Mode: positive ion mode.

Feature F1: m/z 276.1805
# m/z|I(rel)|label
59.0496|28|C3H7O+
71.0494|35|C4H7O+
81.0699|33|C6H9+
93.0699|33|C7H9+
99.0441|100|C5H7O2+
109.1012|37|C8H13+
121.1015|35|C9H13+
123.0806|47|C8H11O+
125.0599|35|C7H9O2+
137.0964|29|C9H13O+
139.1121|36|C9H15O+
165.0912|43|C10H13O2+
203.1281|37|C10H19O4+ (C3H7NO lost)
241.1435|68|C13H21O4+ (H2O + NH3 lost)
Assignment: Ion formula C13H26NO5+; adduct and structure open. Eluted at 3.2 min.

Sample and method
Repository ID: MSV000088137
